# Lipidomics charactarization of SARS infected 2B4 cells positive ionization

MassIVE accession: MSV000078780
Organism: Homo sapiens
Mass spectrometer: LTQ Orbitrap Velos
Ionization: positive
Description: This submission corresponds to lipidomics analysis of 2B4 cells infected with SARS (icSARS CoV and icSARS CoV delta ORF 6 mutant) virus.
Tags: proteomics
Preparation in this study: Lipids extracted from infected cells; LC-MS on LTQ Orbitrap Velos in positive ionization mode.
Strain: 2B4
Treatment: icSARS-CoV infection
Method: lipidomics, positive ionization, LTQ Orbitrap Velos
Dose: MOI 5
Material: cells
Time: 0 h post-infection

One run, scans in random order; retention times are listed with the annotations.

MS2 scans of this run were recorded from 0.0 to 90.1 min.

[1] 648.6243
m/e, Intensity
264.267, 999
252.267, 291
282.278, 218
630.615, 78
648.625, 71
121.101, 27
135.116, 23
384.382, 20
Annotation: Main product ions: 282.278 C18H36NO+, 264.267 C18H34N+, 252.267 C17H34N+. Level 3: Cer 18:1;O2/24:1 | C42H81NO3 | [M+H]+. Eluted at 57.1 min.

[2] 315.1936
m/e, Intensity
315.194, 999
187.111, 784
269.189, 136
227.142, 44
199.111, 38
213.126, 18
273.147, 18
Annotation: Losses: C3H6 (propene) to 273.147, CH2O2 (formic acid (or H2O + CO)) to 269.189, C4H8O2 (C4H8O2) to 227.142. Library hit: 1,4a-dimethyl-9-oxo-7-propan-2-yl-3,4,10,10a-tetrahydro-2H-phenanthrene-1-carboxylic acid; C20H26O3; [M+H]+; CC(C)c1ccc2c(c1)C(=O)CC1C(C)(C(=O)O)CCCC21C. (Prenol lipids). Eluted at 12.9 min.

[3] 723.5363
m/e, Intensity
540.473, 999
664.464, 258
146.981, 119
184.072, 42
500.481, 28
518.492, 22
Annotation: Assigned ions: 664.464 C36H68NNaO6P+, 146.981 C2H5NaO4P+. [M+Na]+ of SM 34:2;O2, C39H77N2O6P. Eluted at 33.1 min.

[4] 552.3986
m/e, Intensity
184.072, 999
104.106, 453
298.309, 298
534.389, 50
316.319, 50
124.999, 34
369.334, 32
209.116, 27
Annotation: Peaks explained: 184.072 C5H15NO4P+, 104.106 C5H14NO+. Level 3: LPC 20:0 | C28H58NO7P | [M+H]+. Eluted at 25.0 min.

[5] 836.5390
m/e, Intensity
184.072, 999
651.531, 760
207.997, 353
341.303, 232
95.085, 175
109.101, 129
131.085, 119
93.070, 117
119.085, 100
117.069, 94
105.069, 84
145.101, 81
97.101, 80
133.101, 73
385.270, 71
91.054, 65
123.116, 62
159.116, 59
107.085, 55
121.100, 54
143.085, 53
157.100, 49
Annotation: Main product ions: 341.303 C21H41O3+, 131.085 C10H11+, 119.085 C9H11+, 109.101 C8H13+, 95.085 C7H11+, 93.070 C7H9+. Fragments are those of a phosphatidylserine. Mass fits PS 40:6, C46H78NO10P, as [M+H]+. Sum composition; the individual chains are not resolved. Eluted at 22.2 min.

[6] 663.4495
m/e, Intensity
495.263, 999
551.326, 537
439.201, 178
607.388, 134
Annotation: Main product ions: 551.326 C34H48O4P+, 495.263 C30H40O4P+. Tris(2,4-di-tert-butylphenyl)phosphate, C42H63O4P, [M+H]+, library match (level 2). SMILES CC(C)(C)c1cc(C(C)(C)C)ccc1OP(=O)(Oc1ccc(C(C)(C)C)cc1C(C)(C)C)Oc1ccc(C(C)(C)C)cc1C(C)(C)C Isomers are not excluded. Belongs to Organic acids and derivatives / Organic phosphoric acids and derivatives. Eluted at 65.5 min.

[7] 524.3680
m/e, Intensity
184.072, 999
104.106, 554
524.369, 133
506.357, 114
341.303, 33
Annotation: Assigned ions: 184.072 C5H15NO4P+, 104.106 C5H14NO+. [M+H]+ of LPC 18:0, C26H54NO7P (rule-based lipid annotation). Eluted at 21.8 min.

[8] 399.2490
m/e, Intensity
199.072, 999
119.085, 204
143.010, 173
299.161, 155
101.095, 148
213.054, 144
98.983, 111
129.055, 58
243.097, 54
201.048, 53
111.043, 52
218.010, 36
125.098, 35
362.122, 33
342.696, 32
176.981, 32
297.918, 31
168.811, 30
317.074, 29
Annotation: Main product ions: 299.161 C12H28O6P+, 199.072 C6H16O5P+, 143.010 C2H8O5P+. C18H39O7P, [M+H]+: Tri(butoxyethyl)phosphate or an isomer (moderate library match). O(CCCC)CCOP(=O)(OCCOCCCC)OCCOCCCC. Belongs to Organic phosphoric acids and derivatives. Eluted at 4.0 min.

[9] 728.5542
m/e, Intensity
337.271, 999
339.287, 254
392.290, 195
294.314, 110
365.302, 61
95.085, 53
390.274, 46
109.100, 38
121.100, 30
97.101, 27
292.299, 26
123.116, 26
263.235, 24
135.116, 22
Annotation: Fragment formulas: 392.290 C20H43NO4P+, 365.302 C23H41O3+, 339.287 C21H39O3+, 337.271 C21H37O3+, 294.314 C20H40N+, 95.085 C7H11+. Composition C41H79NO7P+; not identified further. Class: Glycerophospholipids. Eluted at 50.1 min.

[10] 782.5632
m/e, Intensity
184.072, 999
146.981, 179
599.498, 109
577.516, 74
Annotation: Fragments: 577.516 C37H69O4+, 146.981 C2H5NaO4P+. Composition C42H82NNaO8P+; not identified further. Class: Glycerophospholipids. Eluted at 65.8 min.

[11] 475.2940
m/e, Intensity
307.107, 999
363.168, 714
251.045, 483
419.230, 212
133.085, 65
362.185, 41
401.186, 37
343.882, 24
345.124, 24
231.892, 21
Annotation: Fragment formulas: 307.107 C16H20O4P+, 251.045 C12H12O4P+. Ion C28H44O4P+, likely [M+H]+ of C28H43O4P; structure open. Class: Organic phosphoric acids and derivatives. Eluted at 24.7 min.
Ranked candidates for C28H43O4P [M+H]+: bis(2,4-ditert-butylphenyl) hydrogen phosphate, CC(C)(C)c1ccc(OP(=O)(O)Oc2ccc(C(C)(C)C)cc2C(C)(C)C)c(C(C)(C)C)c1 (0.35); something else (0.65)

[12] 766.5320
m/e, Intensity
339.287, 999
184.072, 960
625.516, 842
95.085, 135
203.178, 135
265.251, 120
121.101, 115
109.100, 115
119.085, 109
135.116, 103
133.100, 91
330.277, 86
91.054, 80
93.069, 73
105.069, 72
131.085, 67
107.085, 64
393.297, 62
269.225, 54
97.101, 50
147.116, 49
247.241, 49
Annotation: Assigned ions: 339.287 C21H39O3+, 184.072 C5H15NO4P+. Composition C43H77NO8P+; not identified further. Class: Glycerophospholipids. Eluted at 40.1 min.

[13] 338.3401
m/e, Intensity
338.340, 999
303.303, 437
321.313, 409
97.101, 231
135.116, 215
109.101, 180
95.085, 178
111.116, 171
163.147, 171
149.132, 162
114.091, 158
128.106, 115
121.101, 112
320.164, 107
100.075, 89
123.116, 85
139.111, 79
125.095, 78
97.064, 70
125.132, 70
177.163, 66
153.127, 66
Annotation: Peaks explained: 321.313 C22H41O+, 303.303 C22H39+, 135.116 C10H15+, 97.101 C7H13+. Ion C22H44NO+, likely [M+H]+ of C22H43NO; structure open. Class: Fatty Acyls. Eluted at 3.3 min.

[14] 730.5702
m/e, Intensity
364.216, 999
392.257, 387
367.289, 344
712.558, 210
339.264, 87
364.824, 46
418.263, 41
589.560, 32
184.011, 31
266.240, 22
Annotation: Peaks explained: 712.558 C41H79NO6P+, 339.264 C17H40O4P+. Composition C41H81NO7P+; not identified further. Eluted at 52.7 min.
Ranked candidates for C41H80NO7P [M+H]+: CCCCCCCCC=CCCCCCCCOC(=O)C(COP(=O)(O)CCN)CC(=O)OCCCCCCCCCCCCCCCCC (0.08); something else (0.92)

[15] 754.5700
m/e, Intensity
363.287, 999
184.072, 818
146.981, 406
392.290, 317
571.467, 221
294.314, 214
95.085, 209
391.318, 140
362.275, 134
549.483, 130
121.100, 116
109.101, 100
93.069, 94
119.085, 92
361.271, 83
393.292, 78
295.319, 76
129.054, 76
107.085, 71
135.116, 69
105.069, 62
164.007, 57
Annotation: Fragment formulas: 392.290 C20H43NO4P+, 391.318 C25H43O3+, 363.287 C23H39O3+, 294.314 C20H40N+, 184.072 C5H15NO4P+, 95.085 C7H11+. Composition C43H81NO7P+; not identified further. Class: Glycerophospholipids. Eluted at 55.2 min.

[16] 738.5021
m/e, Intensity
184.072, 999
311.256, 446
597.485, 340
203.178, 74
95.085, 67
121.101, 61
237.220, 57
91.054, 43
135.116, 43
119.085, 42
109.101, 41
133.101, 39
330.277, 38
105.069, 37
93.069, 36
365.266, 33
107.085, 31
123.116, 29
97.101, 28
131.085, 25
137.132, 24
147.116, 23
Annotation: Peaks explained: 597.485 C39H65O4+, 311.256 C19H35O3+, 203.178 C15H23+, 184.072 C5H15NO4P+, 121.101 C9H13+, 95.085 C7H11+. Composition C41H73NO8P+; not identified further. Class: Glycerophospholipids. Eluted at 34.8 min.

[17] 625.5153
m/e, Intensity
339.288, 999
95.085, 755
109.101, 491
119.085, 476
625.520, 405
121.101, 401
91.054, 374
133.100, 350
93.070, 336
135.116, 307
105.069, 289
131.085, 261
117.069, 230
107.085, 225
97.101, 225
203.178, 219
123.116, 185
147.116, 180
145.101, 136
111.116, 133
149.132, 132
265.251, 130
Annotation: Ion C41H69O4+, likely [M+H-H2O]+ of C41H70O5; structure open. Class: Glycerolipids. Eluted at 25.0 min.

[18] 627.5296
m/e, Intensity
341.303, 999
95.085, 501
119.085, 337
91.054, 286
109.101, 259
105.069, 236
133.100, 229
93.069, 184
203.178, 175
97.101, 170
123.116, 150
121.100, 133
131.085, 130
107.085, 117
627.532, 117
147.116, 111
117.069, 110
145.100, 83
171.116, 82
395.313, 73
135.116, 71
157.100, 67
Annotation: Fragments: 341.303 C21H41O3+, 119.085 C9H11+, 95.085 C7H11+. Ion C41H71O4+, likely [M+H-H2O]+ of C41H72O5; structure open. Class: Glycerolipids. Eluted at 10.8 min.

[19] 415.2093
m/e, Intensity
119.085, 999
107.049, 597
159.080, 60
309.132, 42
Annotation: Peaks explained: 309.132 C16H21O6+, 159.080 C11H11O+, 119.085 C9H11+, 107.049 C7H7O+. Composition C24H31O6+; not identified further. Eluted at 27.9 min.

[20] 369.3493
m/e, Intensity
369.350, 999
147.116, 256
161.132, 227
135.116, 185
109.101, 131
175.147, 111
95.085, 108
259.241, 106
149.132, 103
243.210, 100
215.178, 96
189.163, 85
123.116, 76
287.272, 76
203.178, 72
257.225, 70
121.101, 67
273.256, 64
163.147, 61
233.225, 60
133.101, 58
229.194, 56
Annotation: Fragments: 161.132 C12H17+, 147.116 C11H15+. Composition C27H45+; not identified further. Class: Steroids and steroid derivatives. Eluted at 40.2 min.

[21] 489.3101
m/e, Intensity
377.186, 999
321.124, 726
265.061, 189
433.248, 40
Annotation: Peaks explained: 377.186 C21H30O4P+, 321.124 C17H22O4P+. Ion C29H46O4P+, likely [M+H]+ of C29H45O4P; structure open. Class: Organic phosphoric acids and derivatives. Eluted at 27.9 min.
Ranked candidates for C29H45O4P [M+H]+: bis(2,4-ditert-butylphenyl) methyl phosphate, COP(=O)(Oc1ccc(C(C)(C)C)cc1C(C)(C)C)Oc1ccc(C(C)(C)C)cc1C(C)(C)C (0.30); Cc1cc(C(C)(C)C)c(OP(=O)(O)Oc2ccc(C(C)(C)C)cc2C(C)(C)C)c(C(C)(C)C)c1 (in silico) (0.08); something else (0.62)
